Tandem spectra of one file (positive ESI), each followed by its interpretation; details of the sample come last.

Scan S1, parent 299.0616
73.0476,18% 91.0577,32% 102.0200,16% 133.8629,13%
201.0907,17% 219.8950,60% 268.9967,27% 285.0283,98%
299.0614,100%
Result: No confident match or formula. tR 16.0 min.

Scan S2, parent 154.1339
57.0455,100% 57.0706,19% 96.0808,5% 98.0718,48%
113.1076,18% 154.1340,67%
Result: C8H16N3+; most likely C8H15N3 as [M+H]+. No structure assigned. Confidence 0.91. tR 15.8 min.
Peak assignments: m/z 57.0455 C2H5N2+ (loss of C6H11N); m/z 57.0706 C4H9+ (loss of C4H7N3); m/z 96.0808 C6H10N+ (loss of C2H6N2); m/z 98.0718 C4H8N3+ (loss of C4H8); m/z 113.1076 C6H13N2+ (loss of C2H3N); m/z 154.1340 C8H16N3+ (precursor)

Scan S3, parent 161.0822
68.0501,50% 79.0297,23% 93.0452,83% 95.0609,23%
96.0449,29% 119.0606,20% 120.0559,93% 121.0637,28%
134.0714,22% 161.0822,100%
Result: Composition C8H9N4+; not identified further. Confidence 1.00. tR 15.8 min.
Peak assignments: m/z 68.0501 C4H6N+ (loss of C4H3N3); m/z 79.0297 C4H3N2+ (loss of C4H6N2); m/z 93.0452 C5H5N2+ (loss of C3H4N2); m/z 95.0609 C5H7N2+ (loss of C3H2N2); m/z 119.0606 C7H7N2+ (loss of CH2N2); m/z 120.0559 C6H6N3+ (loss of C2H3N); m/z 121.0637 C6H7N3+•; m/z 134.0714 C7H8N3+ (loss of HCN); m/z 161.0822 C8H9N4+ (precursor)

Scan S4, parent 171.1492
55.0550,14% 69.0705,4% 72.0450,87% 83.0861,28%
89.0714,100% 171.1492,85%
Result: C9H19N2O+; most likely C9H18N2O as [M+H]+. No structure assigned. Confidence 0.90. tR 15.9 min.
Possible structures for C9H18N2O [M+H]+ (probability): 3-Cyclohexyl-1,1-dimethylurea, CN(C)C(=O)NC1CCCCC1, p=19%; not listed, p=81%
Peak assignments: m/z 55.0550 C4H7+; m/z 72.0450 C3H6NO+ (loss of C6H13N); m/z 83.0861 C6H11+ (loss of C3H8N2O); m/z 89.0714 C3H9N2O+ (loss of C6H10); m/z 171.1492 C9H19N2O+ (precursor)

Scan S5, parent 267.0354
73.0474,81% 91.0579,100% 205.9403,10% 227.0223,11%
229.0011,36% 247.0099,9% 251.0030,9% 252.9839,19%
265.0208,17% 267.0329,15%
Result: Unassigned. tR 16.0 min.

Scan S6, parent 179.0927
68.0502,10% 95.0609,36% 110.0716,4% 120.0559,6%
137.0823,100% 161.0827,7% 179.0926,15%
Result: Composition C8H11N4O+; not identified further. Confidence 1.00. tR 15.9 min.
Peak assignments: m/z 68.0502 C4H6N+; m/z 95.0609 C5H7N2+ (loss of C3H4N2O); m/z 110.0716 C5H8N3+ (loss of C3H3NO); m/z 120.0559 C6H6N3+ (loss of C2H5NO); m/z 137.0823 C6H9N4+ (loss of C2H2O); m/z 161.0827 C8H9N4+ (loss of H2O); m/z 179.0926 C8H11N4O+ (precursor)

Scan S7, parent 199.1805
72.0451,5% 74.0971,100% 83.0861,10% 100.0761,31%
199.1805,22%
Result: C11H23N2O+; most likely C11H22N2O as [M+H]+. No structure assigned. Likely class: Organic carbonic acids and derivatives. Confidence 0.96. tR 15.9 min.
Possible structures for C11H22N2O [M+H]+ (probability): 3-cyclohexyl-1,1-diethylurea, CCN(CC)C(=O)NC1CCCCC1, p=20%; not listed, p=80%
Peak assignments: m/z 72.0451 C3H6NO+; m/z 74.0971 C4H12N+; m/z 83.0861 C6H11+; m/z 100.0761 C5H10NO+ (loss of C6H13N); m/z 199.1805 C11H23N2O+ (precursor)

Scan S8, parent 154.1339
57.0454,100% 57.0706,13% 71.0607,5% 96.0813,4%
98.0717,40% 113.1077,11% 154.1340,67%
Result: C8H16N3+; most likely C8H15N3 as [M+H]+. No structure assigned. Confidence 0.90. tR 15.9 min.
Peak assignments: m/z 57.0454 C2H5N2+ (loss of C6H11N); m/z 57.0706 C4H9+ (loss of C4H7N3); m/z 71.0607 C3H7N2+ (loss of C5H9N); m/z 98.0717 C4H8N3+ (loss of C4H8); m/z 113.1077 C6H13N2+ (loss of C2H3N); m/z 154.1340 C8H16N3+ (precursor)

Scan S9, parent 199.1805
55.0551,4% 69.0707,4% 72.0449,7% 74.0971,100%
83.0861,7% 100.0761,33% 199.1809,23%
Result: C11H23N2O+; most likely C11H22N2O as [M+H]+. No structure assigned. Likely class: Organic carbonic acids and derivatives. Confidence 0.96. tR 15.8 min.
Possible structures for C11H22N2O [M+H]+ (probability): 3-cyclohexyl-1,1-diethylurea, CCN(CC)C(=O)NC1CCCCC1, p=20%; not listed, p=80%
Peak assignments: m/z 72.0449 C3H6NO+; m/z 74.0971 C4H12N+; m/z 83.0861 C6H11+; m/z 100.0761 C5H10NO+ (loss of C6H13N); m/z 199.1809 C11H23N2O+ (precursor)

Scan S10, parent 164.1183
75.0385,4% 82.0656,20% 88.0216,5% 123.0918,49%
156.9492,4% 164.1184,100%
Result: Composition C9H14N3+; not identified further. Confidence 1.00. tR 15.9 min.
Peak assignments: m/z 82.0656 C5H8N+ (loss of C4H6N2); m/z 123.0918 C7H11N2+ (loss of C2H3N); m/z 164.1184 C9H14N3+ (precursor)

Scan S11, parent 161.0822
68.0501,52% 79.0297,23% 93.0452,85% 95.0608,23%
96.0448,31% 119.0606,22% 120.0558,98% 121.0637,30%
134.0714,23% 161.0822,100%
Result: Composition C8H9N4+; not identified further. Confidence 1.00. tR 15.9 min.
Peak assignments: m/z 68.0501 C4H6N+ (loss of C4H3N3); m/z 79.0297 C4H3N2+ (loss of C4H6N2); m/z 93.0452 C5H5N2+ (loss of C3H4N2); m/z 95.0608 C5H7N2+ (loss of C3H2N2); m/z 119.0606 C7H7N2+ (loss of CH2N2); m/z 120.0558 C6H6N3+ (loss of C2H3N); m/z 121.0637 C6H7N3+•; m/z 134.0714 C7H8N3+ (loss of HCN); m/z 161.0822 C8H9N4+ (precursor)

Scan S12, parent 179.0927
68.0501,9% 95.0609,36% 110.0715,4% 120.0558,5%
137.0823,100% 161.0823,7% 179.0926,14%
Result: Composition C8H11N4O+; not identified further. Confidence 1.00. tR 15.8 min.
Peak assignments: m/z 68.0501 C4H6N+; m/z 95.0609 C5H7N2+ (loss of C3H4N2O); m/z 120.0558 C6H6N3+ (loss of C2H5NO); m/z 137.0823 C6H9N4+ (loss of C2H2O); m/z 161.0823 C8H9N4+ (loss of H2O); m/z 179.0926 C8H11N4O+ (precursor)

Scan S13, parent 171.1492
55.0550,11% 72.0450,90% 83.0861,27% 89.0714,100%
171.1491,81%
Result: C9H19N2O+; most likely C9H18N2O as [M+H]+. No structure assigned. Confidence 0.90. tR 16.0 min.
Possible structures for C9H18N2O [M+H]+ (probability): 3-Cyclohexyl-1,1-dimethylurea, CN(C)C(=O)NC1CCCCC1, p=19%; not listed, p=81%
Peak assignments: m/z 55.0550 C4H7+; m/z 72.0450 C3H6NO+ (loss of C6H13N); m/z 83.0861 C6H11+ (loss of C3H8N2O); m/z 89.0714 C3H9N2O+ (loss of C6H10); m/z 171.1491 C9H19N2O+ (precursor)

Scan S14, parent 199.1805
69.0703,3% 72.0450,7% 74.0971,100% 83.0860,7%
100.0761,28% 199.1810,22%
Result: C11H23N2O+; most likely C11H22N2O as [M+H]+. No structure assigned. Likely class: Organic carbonic acids and derivatives. Confidence 0.96. tR 16.0 min.
Possible structures for C11H22N2O [M+H]+ (probability): 3-cyclohexyl-1,1-diethylurea, CCN(CC)C(=O)NC1CCCCC1, p=20%; not listed, p=80%
Peak assignments: m/z 72.0450 C3H6NO+; m/z 74.0971 C4H12N+; m/z 83.0860 C6H11+; m/z 100.0761 C5H10NO+ (loss of C6H13N); m/z 199.1810 C11H23N2O+ (precursor)

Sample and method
Source given for the study: environmental samples
Acquired on: Q Exactive
Preparation in this study: PPL solid-phase extraction of seawater DOM; stored at -80 C for two months; untargeted LC-MS/MS in positive mode on Q Exactive.
Study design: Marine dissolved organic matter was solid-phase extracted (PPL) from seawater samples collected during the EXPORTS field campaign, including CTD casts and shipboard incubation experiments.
Setting: shipboard incubation experiment
Method: LC-MS/MS positive mode, Q Exactive
Material: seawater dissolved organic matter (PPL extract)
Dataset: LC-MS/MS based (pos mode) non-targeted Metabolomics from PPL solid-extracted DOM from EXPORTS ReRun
